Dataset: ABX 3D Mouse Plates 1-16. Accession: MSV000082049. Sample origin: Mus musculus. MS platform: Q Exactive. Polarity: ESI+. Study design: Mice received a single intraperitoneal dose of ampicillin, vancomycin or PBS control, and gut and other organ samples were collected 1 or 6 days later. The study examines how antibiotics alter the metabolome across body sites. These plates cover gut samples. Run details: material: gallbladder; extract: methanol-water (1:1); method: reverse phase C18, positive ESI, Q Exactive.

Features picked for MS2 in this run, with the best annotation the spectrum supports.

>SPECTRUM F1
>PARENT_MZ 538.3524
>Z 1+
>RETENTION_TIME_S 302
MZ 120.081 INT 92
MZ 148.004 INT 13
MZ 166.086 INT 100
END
Ion formula C33H48NO5+; adduct and structure open. Likely class: Steroids and steroid derivatives. Estimated probability 1.00.
Peak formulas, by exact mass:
- 166.086: C9H12NO2+
- 120.081: C8H10N+

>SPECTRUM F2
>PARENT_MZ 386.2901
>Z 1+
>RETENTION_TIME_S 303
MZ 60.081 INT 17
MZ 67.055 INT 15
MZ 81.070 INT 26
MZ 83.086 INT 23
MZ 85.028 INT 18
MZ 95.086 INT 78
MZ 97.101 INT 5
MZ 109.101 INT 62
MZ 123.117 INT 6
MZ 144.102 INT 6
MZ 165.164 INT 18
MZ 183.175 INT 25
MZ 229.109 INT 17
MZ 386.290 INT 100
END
Ion formula C21H40NO5+; adduct and structure open. Estimated probability 1.00.
Peak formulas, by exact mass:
- 386.290: precursor
- 183.175: C12H23O+
- 165.164: C12H21+
- 144.102: C7H14NO2+
- 123.117: C9H15+
- 109.101: C8H13+
- 97.101: C7H13+
- 95.086: C7H11+
- 85.028: C4H5O2+
- 83.086: C6H11+
- 81.070: C6H9+
- 67.055: C5H7+
- 60.081: C3H10N+

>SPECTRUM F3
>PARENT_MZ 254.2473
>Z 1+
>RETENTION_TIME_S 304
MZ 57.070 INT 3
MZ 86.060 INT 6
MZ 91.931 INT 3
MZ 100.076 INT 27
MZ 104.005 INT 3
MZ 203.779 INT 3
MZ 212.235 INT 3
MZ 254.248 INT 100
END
Ion formula C16H32NO+; adduct and structure open. Estimated probability 0.99.
Peak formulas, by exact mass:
- 254.248: precursor
- 100.076: C5H10NO+
- 86.060: C4H8NO+
- 57.070: C4H9+

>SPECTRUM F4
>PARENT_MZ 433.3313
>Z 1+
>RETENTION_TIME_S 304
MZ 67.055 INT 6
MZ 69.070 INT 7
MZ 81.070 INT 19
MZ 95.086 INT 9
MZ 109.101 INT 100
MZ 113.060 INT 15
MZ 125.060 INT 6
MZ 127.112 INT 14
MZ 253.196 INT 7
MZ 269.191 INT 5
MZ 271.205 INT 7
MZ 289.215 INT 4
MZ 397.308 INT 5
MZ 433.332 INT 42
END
Ion formula C27H45O4+; adduct and structure open. Likely class: Steroids and steroid derivatives. Estimated probability 0.96.
Peak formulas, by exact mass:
- 433.332: precursor
- 271.205: C19H27O+
- 127.112: C8H15O+
- 125.060: C7H9O2+
- 113.060: C6H9O2+
- 109.101: C8H13+
- 95.086: C7H11+
- 81.070: C6H9+
- 69.070: C5H9+
- 67.055: C5H7+

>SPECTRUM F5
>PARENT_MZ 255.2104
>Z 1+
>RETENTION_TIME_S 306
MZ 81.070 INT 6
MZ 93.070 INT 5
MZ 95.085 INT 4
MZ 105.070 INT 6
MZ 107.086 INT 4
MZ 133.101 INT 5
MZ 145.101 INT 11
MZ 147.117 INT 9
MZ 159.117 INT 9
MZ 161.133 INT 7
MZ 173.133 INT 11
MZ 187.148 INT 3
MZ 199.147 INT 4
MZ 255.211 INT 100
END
Ion formula C19H27+; adduct and structure open. Likely class: Steroids and steroid derivatives. Estimated probability 1.00.
Peak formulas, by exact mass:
- 255.211: precursor
- 199.147: C15H19+ loss of C4H8
- 187.148: C14H19+ loss of C5H8
- 173.133: C13H17+ loss of C6H10
- 161.133: C12H17+ loss of C7H10
- 159.117: C12H15+ loss of C7H12
- 147.117: C11H15+
- 145.101: C11H13+
- 133.101: C10H13+
- 107.086: C8H11+
- 105.070: C8H9+
- 95.085: C7H11+
- 93.070: C7H9+
- 81.070: C6H9+
Candidates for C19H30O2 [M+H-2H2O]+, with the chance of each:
- CC12C=CCC1C1C(O)CC3CC(O)CCC3(C)C1CC2 (10%)
- not listed (90%)

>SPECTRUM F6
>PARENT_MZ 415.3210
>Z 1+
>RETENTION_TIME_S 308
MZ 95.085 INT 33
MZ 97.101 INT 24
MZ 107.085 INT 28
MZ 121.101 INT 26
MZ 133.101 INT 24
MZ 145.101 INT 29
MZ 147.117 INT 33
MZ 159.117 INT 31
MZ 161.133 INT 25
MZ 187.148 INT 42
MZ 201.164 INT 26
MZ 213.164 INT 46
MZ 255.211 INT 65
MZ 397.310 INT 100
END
Ion formula C27H43O3+; adduct and structure open. Likely class: Steroids and steroid derivatives. Estimated probability 1.00.
Peak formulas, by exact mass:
- 397.310: C27H41O2+ loss of H2O
- 255.211: C19H27+
- 213.164: C16H21+
- 201.164: C15H21+
- 187.148: C14H19+
- 161.133: C12H17+
- 159.117: C12H15+
- 147.117: C11H15+
- 145.101: C11H13+
- 133.101: C10H13+
- 121.101: C9H13+
- 107.085: C8H11+
- 97.101: C7H13+
- 95.085: C7H11+

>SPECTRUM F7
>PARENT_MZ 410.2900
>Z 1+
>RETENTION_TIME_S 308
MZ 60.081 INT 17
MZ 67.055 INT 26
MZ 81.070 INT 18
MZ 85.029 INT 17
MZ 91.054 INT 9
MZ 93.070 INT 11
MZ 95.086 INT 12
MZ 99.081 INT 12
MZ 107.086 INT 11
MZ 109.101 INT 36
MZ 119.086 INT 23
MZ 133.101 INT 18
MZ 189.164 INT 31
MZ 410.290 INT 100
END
[M+H]+ of CAR 16:3;O, C23H39NO5 (rule-based lipid annotation). Only the carbons, unsaturation and extra oxygens of the chain are known.
Peak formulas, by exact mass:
- 410.290: precursor
- 189.164: C14H21+
- 133.101: C10H13+
- 119.086: C9H11+
- 109.101: C8H13+
- 107.086: C8H11+
- 99.081: C6H11O+
- 95.086: C7H11+
- 93.070: C7H9+
- 91.054: C7H7+
- 85.029: C4H5O2+
- 81.070: C6H9+
- 67.055: C5H7+
- 60.081: C3H10N+

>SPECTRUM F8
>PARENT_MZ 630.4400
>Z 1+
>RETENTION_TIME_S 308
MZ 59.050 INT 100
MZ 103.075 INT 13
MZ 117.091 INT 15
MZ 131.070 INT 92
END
Likely formula C30H60O12 ([M+NH4]+, ion C30H64NO12+). Estimated probability 0.95.
Peak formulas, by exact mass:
- 131.070: C6H11O3+
- 117.091: C6H13O2+
- 103.075: C5H11O2+
- 59.050: C3H7O+
Candidates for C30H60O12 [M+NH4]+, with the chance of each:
- CC(O)COC(C)COC(C)COC(C)COC(C)COC(C)COC(C)COC(C)COC(C)COC(C)C(=O)O (in silico) (11%)
- CC(O)COC(C)COC(C)COC(C)COC(C)COC(C)COC(C)COC(C)COC(C)COCCC(=O)O (4%)
- not listed (85%)

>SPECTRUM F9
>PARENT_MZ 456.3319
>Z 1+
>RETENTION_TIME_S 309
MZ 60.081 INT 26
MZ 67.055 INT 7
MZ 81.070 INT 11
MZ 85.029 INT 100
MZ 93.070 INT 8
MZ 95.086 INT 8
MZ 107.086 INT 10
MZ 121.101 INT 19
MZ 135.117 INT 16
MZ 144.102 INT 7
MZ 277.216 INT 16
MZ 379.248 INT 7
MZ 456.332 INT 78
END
acylcarnitine; CAR 18:2;O2; C25H45NO6; [M+H]+. The places of the oxygens and of any double bond are not determined.
Peak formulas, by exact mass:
- 456.332: precursor
- 379.248: C22H35O5+ loss of C3H11NO
- 277.216: C18H29O2+
- 144.102: C7H14NO2+
- 135.117: C10H15+
- 121.101: C9H13+
- 107.086: C8H11+
- 95.086: C7H11+
- 93.070: C7H9+
- 85.029: C4H5O2+
- 81.070: C6H9+
- 67.055: C5H7+
- 60.081: C3H10N+

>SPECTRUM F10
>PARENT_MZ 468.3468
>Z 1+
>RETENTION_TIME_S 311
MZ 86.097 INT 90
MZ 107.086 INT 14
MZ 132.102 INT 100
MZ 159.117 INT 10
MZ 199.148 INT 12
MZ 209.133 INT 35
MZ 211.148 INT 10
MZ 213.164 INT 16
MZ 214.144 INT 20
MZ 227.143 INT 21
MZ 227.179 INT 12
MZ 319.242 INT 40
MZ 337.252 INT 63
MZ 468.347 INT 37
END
Level 3: related to the [M+H-2H2O]+ ion of Ile-DCA, CCC(C)C(NC(=O)CCC(C)C1CCC2C3CCC4CC(O)CCC4(C)C3CC(O)C12C)C(=O)O, with -H2 (-2.0157 Da). Ion formula C30H46NO3+. The link is tentative.
Peak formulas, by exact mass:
- 468.347: precursor
- 337.252: C24H33O+
- 319.242: C24H31+
- 227.179: C17H23+
- 227.143: C16H19O+
- 214.144: C11H20NO3+
- 213.164: C16H21+
- 211.148: C16H19+
- 209.133: C16H17+
- 199.148: C15H19+
- 159.117: C12H15+
- 132.102: C6H14NO2+
- 107.086: C8H11+
- 86.097: C5H12N+

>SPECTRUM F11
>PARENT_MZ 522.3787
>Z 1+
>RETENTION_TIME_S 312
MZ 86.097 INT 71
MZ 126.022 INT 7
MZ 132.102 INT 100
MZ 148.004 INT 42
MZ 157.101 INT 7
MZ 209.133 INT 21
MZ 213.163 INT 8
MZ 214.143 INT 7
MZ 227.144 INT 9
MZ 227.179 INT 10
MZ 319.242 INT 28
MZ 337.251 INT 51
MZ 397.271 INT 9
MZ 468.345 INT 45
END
Leucocholic acid, CC(C)CC(NC(=O)CCC(C)C1CCC2C3C(O)CC4CC(O)CCC4(C)C3CC(O)C12C)C(=O)O or a close isomer (C30H51NO6, [M+H]+). Likely class: Steroids and steroid derivatives. Estimated probability 0.94.
Peak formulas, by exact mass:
- 468.345: C27H48O6+•
- 227.144: C16H19O+
- 213.163: C16H21+
- 209.133: C16H17+
- 157.101: C12H13+
- 132.102: C6H14NO2+
- 86.097: C5H12N+
Candidates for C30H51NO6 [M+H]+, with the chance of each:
- Leucocholic acid, CC(C)CC(NC(=O)CCC(C)C1CCC2C3C(O)CC4CC(O)CCC4(C)C3CC(O)C12C)C(=O)O (8%)
- Ile-CA, CCC(C)C(NC(=O)CCC(C)C1CCC2C3C(O)CC4CC(O)CCC4(C)C3CC(O)C12C)C(=O)O (6%)
- CC(CCC(=O)NCCCCCC(=O)O)C1CCC2C3C(O)CC4CC(O)CCC4(C)C3CC(O)C12C (6%)
- CCC(C)C(NC(=O)CCC(C)C1CCC2C3CC(O)C4CC(O)CCC4(C)C3CC(O)C12C)C(=O)O (3%)
- COC(=O)C(NC(=O)CCC(C)C1CCC2C3C(O)CC4CC(O)CCC4(C)C3CC(O)C12C)C(C)C (3%)
- not listed (74%)

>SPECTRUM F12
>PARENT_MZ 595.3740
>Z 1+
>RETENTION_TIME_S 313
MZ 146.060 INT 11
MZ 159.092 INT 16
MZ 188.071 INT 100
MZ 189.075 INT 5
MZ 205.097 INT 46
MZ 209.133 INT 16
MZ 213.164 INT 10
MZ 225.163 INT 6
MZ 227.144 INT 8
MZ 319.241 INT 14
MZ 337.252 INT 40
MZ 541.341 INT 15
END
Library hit: Trp-CA; C35H50N2O6; [M+H]+; CC(CCC(=O)NC(Cc1c[nH]c2ccccc12)C(=O)O)C1CCC2C3C(O)CC4CC(O)CCC4(C)C3CC(O)C12C.
Peak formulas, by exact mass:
- 541.341: C35H45N2O3+ loss of 3 H2O
- 337.252: C24H33O+
- 319.241: C24H31+
- 227.144: C16H19O+
- 225.163: C17H21+
- 213.164: C16H21+
- 209.133: C16H17+
- 205.097: C11H13N2O2+
- 188.071: C11H10NO2+
- 159.092: C10H11N2+ tryptophan immonium
- 146.060: C9H8NO+
